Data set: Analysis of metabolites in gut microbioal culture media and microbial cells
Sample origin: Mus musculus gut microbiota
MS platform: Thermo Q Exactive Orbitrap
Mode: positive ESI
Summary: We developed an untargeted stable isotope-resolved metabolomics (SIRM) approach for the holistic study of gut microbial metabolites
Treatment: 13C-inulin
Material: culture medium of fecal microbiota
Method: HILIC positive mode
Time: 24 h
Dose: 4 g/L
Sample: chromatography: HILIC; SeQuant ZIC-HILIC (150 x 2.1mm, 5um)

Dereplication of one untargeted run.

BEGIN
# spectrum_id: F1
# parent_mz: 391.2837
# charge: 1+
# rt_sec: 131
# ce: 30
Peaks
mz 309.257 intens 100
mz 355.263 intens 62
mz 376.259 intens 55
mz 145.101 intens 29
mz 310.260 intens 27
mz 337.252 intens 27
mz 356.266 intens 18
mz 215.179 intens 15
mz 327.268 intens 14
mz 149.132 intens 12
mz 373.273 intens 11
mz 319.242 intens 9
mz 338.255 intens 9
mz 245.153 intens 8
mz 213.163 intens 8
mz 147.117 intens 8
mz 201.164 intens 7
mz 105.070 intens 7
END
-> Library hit: 12-Ketolithocholic acid; C24H38O4; [M+H]+; C1C(=O)C2(C)C(C(C)CCC(=O)O)CCC2C2CCC3CC(O)CCC3(C)C12.
Fragment ions: 105.070 C8H9+; 145.101 C11H13+; 147.117 C11H15+; 149.132 C11H17+; 201.164 C15H21+ loss of C9H18O4; 213.163 C16H21+ loss of C8H18O4; 215.179 C16H23+ loss of C8H16O4; 245.153 C16H21O2+ loss of C8H18O2; 309.257 C23H33+ loss of CH6O4; 319.242 C24H31+ loss of H8O4; 327.268 C23H35O+ loss of CH2O2 + H2O; 337.252 C24H33O+ loss of 3 H2O; 355.263 C24H35O2+ loss of 2 H2O; 373.273 C24H37O3+ loss of H2O

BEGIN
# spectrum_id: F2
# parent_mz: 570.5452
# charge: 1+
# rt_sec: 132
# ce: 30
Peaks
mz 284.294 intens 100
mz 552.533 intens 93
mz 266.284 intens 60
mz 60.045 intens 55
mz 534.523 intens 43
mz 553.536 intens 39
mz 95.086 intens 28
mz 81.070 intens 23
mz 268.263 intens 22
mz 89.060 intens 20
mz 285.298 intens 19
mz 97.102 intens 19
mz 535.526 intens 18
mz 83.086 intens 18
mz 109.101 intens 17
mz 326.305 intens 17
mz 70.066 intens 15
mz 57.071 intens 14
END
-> C35H72NO4+; most likely C35H71NO4 as [M+H]+. No structure assigned.
Fragment ions: 57.071 C4H9+; 60.045 C2H6NO+; 70.066 C4H8N+; 81.070 C6H9+; 83.086 C6H11+; 95.086 C7H11+; 97.102 C7H13+; 109.101 C8H13+; 266.284 C18H36N+; 268.263 C17H34NO+; 284.294 C18H38NO+; 326.305 C20H40NO2+; 534.523 C35H68NO2+ loss of 2 H2O; 552.533 C35H70NO3+ loss of H2O

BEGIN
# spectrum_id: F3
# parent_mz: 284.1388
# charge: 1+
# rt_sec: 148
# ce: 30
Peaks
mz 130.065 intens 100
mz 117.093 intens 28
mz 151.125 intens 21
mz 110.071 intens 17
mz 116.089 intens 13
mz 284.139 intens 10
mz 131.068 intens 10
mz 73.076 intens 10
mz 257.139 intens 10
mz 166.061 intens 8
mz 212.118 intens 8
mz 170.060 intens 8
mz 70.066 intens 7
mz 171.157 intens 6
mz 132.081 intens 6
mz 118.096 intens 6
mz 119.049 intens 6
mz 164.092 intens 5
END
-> [M+H]+ of C16H17N3O2: cyclo(L-Trp-L-Pro), O=C1NC(Cc2c[nH]c3ccccc23)C(=O)N2CCCC12, or an isomer much like it. Class: Carboxylic acids and derivatives.
Fragment ions: 70.066 C4H8N+; 73.076 C3H9N2+; 110.071 C5H8N3+ loss of C11H10O2; 119.049 C8H7O+ loss of C8H11N3O; 130.065 C9H8N+ loss of C7H10N2O2; 132.081 C9H10N+ loss of C7H8N2O2; 166.061 C7H8N3O2+ loss of C9H10; 170.060 C11H8NO+ loss of C5H10N2O; 212.118 C13H14N3+ loss of C3H4O2; 284.139 C16H18N3O2+ precursor
Chance of each structure for C16H17N3O2 [M+H]+: cyclo(L-Trp-L-Pro), O=C1NC(Cc2c[nH]c3ccccc23)C(=O)N2CCCC12 0.96; other 0.04

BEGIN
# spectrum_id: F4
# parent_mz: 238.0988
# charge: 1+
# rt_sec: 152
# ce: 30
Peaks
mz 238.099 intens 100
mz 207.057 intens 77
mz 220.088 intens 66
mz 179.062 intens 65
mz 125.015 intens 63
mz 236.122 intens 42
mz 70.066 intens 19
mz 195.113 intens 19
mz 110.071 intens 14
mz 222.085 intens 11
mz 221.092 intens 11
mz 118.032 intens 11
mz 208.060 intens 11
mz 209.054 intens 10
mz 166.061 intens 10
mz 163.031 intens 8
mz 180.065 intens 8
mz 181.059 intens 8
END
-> Best structure, with high confidence: Ketamine, CNC1(c2ccccc2Cl)CCCCC1=O (C13H16ClNO, [M+H]+). Class: Benzene and substituted derivatives.
Fragment ions: 70.066 C4H8N+ loss of C9H9ClO; 125.015 C7H6Cl+ chlorobenzyl; 163.031 C10H8Cl+ loss of C3H9NO; 179.062 C11H12Cl+ loss of C2H5NO; 207.057 C12H12ClO+ loss of CH5N; 220.088 C13H15ClN+ loss of H2O; 238.099 C13H17ClNO+ precursor
Chance of each structure for C13H16ClNO [M+H]+: Ketamine, CNC1(c2ccccc2Cl)CCCCC1=O 0.95; other 0.05

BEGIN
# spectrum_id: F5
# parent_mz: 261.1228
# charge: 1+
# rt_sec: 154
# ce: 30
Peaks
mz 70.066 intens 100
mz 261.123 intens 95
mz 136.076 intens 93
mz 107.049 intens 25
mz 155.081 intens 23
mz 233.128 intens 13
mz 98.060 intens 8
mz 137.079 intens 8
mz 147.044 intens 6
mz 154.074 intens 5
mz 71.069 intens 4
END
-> cyclo(tyrosyl-prolyl), C14H16N2O3, [M+H]+, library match (level 2). SMILES O=C1C(Cc2ccc(O)cc2)N=C(O)C2CCCN12 A positional isomer or stereoisomer could give the same spectrum. Belongs to Carboxylic acids and derivatives.
Fragment ions: 70.066 C4H8N+ pyrrolinium (proline/pyrrolidine immonium); 98.060 C5H8NO+ loss of C9H9NO2; 107.049 C7H7O+ hydroxybenzyl; 136.076 C8H10NO+ tyrosine immonium; 147.044 C9H7O2+ loss of C5H10N2O; 155.081 C7H11N2O2+ (*C1N=C(O)C2CCCN2C1=O); 233.128 C13H17N2O2+ loss of CO; 261.123 C14H17N2O3+ precursor

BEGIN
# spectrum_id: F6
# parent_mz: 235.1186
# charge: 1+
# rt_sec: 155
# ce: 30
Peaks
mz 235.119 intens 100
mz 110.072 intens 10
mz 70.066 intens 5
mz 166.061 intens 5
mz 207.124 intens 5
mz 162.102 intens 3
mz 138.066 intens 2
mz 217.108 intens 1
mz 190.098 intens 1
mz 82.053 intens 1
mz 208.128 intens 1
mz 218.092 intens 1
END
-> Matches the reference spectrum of Cyclo(his-pro). Formula C11H14N4O2, ion [M+H]+, structure O=C1NC(Cc2cnc[nH]2)C(=O)N2CCCC12.
Fragment ions: 70.066 C4H8N+ pyrrolinium (proline/pyrrolidine immonium); 110.072 C5H8N3+ histidine immonium; 138.066 C6H8N3O+ loss of C5H7NO; 162.102 C9H12N3+ loss of C2H3NO2; 166.061 C7H8N3O2+ loss of C4H7N; 190.098 C10H12N3O+ loss of CH3NO; 207.124 C10H15N4O+ loss of CO; 217.108 C11H13N4O+ loss of H2O; 235.119 C11H15N4O2+ precursor

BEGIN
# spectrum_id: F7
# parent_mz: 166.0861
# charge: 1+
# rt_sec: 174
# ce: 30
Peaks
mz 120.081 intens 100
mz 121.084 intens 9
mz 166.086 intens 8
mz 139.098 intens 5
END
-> Putatively Phenylalanine (C9H11NO2, [M+H]+): NC(Cc1ccccc1)C(=O)O. Compound class: Carboxylic acids and derivatives.
Fragment ions: 120.081 C8H10N+ loss of CH2O2; 166.086 C9H12NO2+ precursor

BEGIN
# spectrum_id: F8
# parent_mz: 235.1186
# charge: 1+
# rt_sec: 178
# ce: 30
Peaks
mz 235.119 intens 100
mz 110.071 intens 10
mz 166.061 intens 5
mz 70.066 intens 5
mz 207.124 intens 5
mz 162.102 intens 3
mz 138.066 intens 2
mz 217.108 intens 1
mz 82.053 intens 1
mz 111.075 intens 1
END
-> C11H14N4O2, seen as [M+H]+. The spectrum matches Cyclo(his-pro), O=C1NC(Cc2cnc[nH]2)C(=O)N2CCCC12 (MSI level 2).
Fragment ions: 70.066 C4H8N+ pyrrolinium (proline/pyrrolidine immonium); 110.071 C5H8N3+ histidine immonium; 138.066 C6H8N3O+ loss of C5H7NO; 162.102 C9H12N3+ loss of C2H3NO2; 166.061 C7H8N3O2+ loss of C4H7N; 207.124 C10H15N4O+ loss of CO; 217.108 C11H13N4O+ loss of H2O; 235.119 C11H15N4O2+ precursor

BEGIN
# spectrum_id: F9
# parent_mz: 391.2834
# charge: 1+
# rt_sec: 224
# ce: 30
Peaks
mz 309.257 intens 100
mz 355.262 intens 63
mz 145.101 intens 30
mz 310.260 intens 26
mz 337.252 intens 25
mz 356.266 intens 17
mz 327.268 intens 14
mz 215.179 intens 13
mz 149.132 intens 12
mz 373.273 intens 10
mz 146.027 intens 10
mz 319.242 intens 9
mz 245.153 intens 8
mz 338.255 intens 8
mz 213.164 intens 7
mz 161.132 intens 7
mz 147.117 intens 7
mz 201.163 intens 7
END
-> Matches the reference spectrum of 12-Ketolithocholic acid. Formula C24H38O4, ion [M+H]+, structure CC(CCC(=O)O)C1CCC2C3CCC4CC(O)CCC4(C)C3CC(=O)C12C.
Fragment ions: 145.101 C11H13+; 147.117 C11H15+; 149.132 C11H17+; 161.132 C12H17+; 201.163 C15H21+ loss of C9H18O4; 213.164 C16H21+ loss of C8H18O4; 215.179 C16H23+ loss of C8H16O4; 245.153 C16H21O2+ loss of C8H18O2; 309.257 C23H33+ loss of CH6O4; 319.242 C24H31+ loss of H8O4; 327.268 C23H35O+ loss of CH2O2 + H2O; 337.252 C24H33O+ loss of 3 H2O; 355.262 C24H35O2+ loss of 2 H2O; 373.273 C24H37O3+ loss of H2O

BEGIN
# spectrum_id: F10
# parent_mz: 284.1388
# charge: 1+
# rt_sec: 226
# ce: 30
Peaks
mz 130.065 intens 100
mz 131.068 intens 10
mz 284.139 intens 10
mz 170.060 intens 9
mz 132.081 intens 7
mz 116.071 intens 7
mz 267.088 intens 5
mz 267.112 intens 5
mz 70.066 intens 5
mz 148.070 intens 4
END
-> Neutral formula C16H17N3O2 ([M+H]+); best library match cyclo(L-Trp-L-Pro), SMILES O=C1NC(Cc2c[nH]c3ccccc23)C(=O)N2CCCC12.
Fragment ions: 130.065 C9H8N+ indolylmethyl (quinolinium); 132.081 C9H10N+ (*Cc1c[nH]c2ccccc12); 170.060 C11H8NO+ loss of C5H10N2O; 284.139 C16H18N3O2+ precursor

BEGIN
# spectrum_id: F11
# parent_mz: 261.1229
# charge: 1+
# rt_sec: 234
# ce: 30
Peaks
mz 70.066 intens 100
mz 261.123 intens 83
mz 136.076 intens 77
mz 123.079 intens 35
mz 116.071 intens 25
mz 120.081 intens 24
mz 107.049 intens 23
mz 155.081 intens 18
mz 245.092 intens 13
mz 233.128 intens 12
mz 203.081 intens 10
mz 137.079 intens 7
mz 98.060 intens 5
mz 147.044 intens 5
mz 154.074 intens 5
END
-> [M+H]+ of C14H16N2O3: cyclo(tyrosyl-prolyl), O=C1NC(Cc2ccc(O)cc2)C(=O)N2CCCC12, or an isomer much like it.
Fragment ions: 70.066 C4H8N+ loss of C10H9NO3; 98.060 C5H8NO+ loss of C9H9NO2; 107.049 C7H7O+ loss of C7H10N2O2; 116.071 C5H10NO2+ loss of C9H7NO; 120.081 C8H10N+ loss of C6H7NO3; 136.076 C8H10NO+ loss of C6H7NO2; 147.044 C9H7O2+ loss of C5H10N2O; 155.081 C7H11N2O2+ loss of C7H6O; 203.081 C11H11N2O2+ loss of C3H6O; 233.128 C13H17N2O2+ loss of CO; 245.092 C13H13N2O3+ loss of CH4; 261.123 C14H17N2O3+ precursor
Chance of each structure for C14H16N2O3 [M+H]+: cyclo(tyrosyl-prolyl), O=C1NC(Cc2ccc(O)cc2)C(=O)N2CCCC12 0.95; other 0.05

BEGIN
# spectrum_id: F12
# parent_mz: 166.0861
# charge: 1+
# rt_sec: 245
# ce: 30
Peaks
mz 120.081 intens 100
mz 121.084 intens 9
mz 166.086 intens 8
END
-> [M+H]+, C9H11NO2, NC(Cc1ccccc1)C(=O)O, Phenylalanine [level 2]. Belongs to Organic acids and derivatives > Carboxylic acids and derivatives.
Fragment ions: 120.081 C8H10N+ loss of CH2O2; 166.086 C9H12NO2+ precursor

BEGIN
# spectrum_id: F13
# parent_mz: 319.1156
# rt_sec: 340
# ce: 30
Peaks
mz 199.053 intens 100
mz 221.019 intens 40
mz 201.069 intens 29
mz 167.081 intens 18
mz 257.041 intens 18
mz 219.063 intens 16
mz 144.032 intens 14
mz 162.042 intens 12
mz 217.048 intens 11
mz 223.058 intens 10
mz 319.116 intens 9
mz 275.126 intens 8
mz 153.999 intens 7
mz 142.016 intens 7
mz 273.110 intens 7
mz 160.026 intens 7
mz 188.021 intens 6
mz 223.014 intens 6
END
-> Not annotated.

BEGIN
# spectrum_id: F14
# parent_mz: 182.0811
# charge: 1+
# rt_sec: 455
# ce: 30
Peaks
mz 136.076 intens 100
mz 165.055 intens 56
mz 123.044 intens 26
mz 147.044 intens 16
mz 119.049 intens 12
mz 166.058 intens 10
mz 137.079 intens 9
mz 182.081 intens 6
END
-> Level 2: Tyrosine | C9H11NO3 | [M+H]+ | NC(Cc1ccc(O)cc1)C(=O)O Regioisomers cannot be ruled out by MS2. (Organic acids and derivatives / Carboxylic acids and derivatives).
Fragment ions: 119.049 C8H7O+ loss of CH5NO2; 123.044 C7H7O2+ loss of C2H5NO; 136.076 C8H10NO+ loss of CH2O2; 147.044 C9H7O2+ loss of H2O + NH3; 165.055 C9H9O3+ loss of NH3; 182.081 C9H12NO3+ precursor

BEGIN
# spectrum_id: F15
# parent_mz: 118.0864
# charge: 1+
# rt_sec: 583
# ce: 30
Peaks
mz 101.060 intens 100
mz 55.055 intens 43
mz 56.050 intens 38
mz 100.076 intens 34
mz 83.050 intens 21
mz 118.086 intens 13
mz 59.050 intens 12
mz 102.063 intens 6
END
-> Tentative: 5-aminopentanoate (C5H11NO2, [M+H]+), OC(=O)CCCCN, or a close isomer. Alternative with the same formula: 3-Amino-2,2-dimethylpropanoic acid (CC(C)(CN)C(=O)O).
Fragment ions: 55.055 C4H7+ loss of CH5NO2; 56.050 C3H6N+ loss of C2H6O2; 59.050 C3H7O+ loss of C2H5NO; 83.050 C5H7O+ loss of H2O + NH3; 100.076 C5H10NO+ loss of H2O; 101.060 C5H9O2+ loss of NH3; 118.086 C5H12NO2+ precursor

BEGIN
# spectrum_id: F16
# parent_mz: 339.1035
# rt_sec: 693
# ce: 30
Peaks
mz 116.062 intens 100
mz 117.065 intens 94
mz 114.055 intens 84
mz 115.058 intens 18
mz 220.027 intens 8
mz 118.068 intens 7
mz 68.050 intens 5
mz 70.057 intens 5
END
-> Unassigned.

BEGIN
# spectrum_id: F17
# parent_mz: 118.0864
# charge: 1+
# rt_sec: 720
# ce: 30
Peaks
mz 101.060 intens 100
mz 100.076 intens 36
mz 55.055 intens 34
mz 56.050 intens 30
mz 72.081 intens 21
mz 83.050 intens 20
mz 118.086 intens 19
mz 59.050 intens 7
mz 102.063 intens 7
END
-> Level 3: C5H11NO2 | [M+H]+ | 5-aminopentanoate or isomer | NCCCCC(=O)O The spectrum does not separate it from 3-Amino-2,2-dimethylpropanoic acid (CC(C)(CN)C(=O)O).
Fragment ions: 55.055 C4H7+ loss of CH5NO2; 56.050 C3H6N+ loss of C2H6O2; 59.050 C3H7O+ loss of C2H5NO; 72.081 C4H10N+ loss of CH2O2; 83.050 C5H7O+ loss of H2O + NH3; 100.076 C5H10NO+ loss of H2O; 101.060 C5H9O2+ loss of NH3; 118.086 C5H12NO2+ precursor

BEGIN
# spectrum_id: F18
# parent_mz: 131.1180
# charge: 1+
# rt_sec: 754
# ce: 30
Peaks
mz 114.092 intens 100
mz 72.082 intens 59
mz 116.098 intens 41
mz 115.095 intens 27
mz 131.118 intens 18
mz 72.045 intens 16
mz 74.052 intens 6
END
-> [M+H]+, C6H14N2O, C(CCCN)NC(C)=O, N-acetylputrescine [level 2]. Compound class: Organic acids and derivatives > Carboximidic acids and derivatives.
Fragment ions: 72.045 C3H6NO+ loss of C3H9N; 72.082 C4H10N+ (*CCCCN); 114.092 C6H12NO+ loss of NH3; 131.118 C6H15N2O+ precursor

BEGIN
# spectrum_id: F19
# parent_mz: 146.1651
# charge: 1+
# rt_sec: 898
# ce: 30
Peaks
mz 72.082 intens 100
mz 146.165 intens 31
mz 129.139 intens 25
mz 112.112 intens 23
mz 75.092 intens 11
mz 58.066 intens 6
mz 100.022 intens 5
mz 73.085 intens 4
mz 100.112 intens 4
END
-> C7H19N3, seen as [M+H]+. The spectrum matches spermidine, NCCCCNCCCN (MSI level 2). Belongs to Organonitrogen compounds.
Fragment ions: 58.066 C3H8N+ loss of C4H12N2; 72.082 C4H10N+ (*CCCCN); 75.092 C3H11N2+ loss of C4H9N; 129.139 C7H17N2+ loss of NH3; 146.165 C7H20N3+ precursor

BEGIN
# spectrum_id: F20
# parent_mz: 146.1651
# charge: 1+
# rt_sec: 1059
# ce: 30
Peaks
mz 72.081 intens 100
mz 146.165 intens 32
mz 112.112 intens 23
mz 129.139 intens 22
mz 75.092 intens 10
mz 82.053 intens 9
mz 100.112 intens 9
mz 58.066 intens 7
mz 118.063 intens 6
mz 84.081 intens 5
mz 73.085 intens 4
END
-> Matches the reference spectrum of spermidine. Formula C7H19N3, ion [M+H]+, structure NCCCCNCCCN. A positional isomer or stereoisomer could give the same spectrum. Compound class: Organic nitrogen compounds / Organonitrogen compounds.
Fragment ions: 58.066 C3H8N+ loss of C4H12N2; 72.081 C4H10N+ (*CCCCN); 75.092 C3H11N2+ loss of C4H9N; 129.139 C7H17N2+ loss of NH3; 146.165 C7H20N3+ precursor
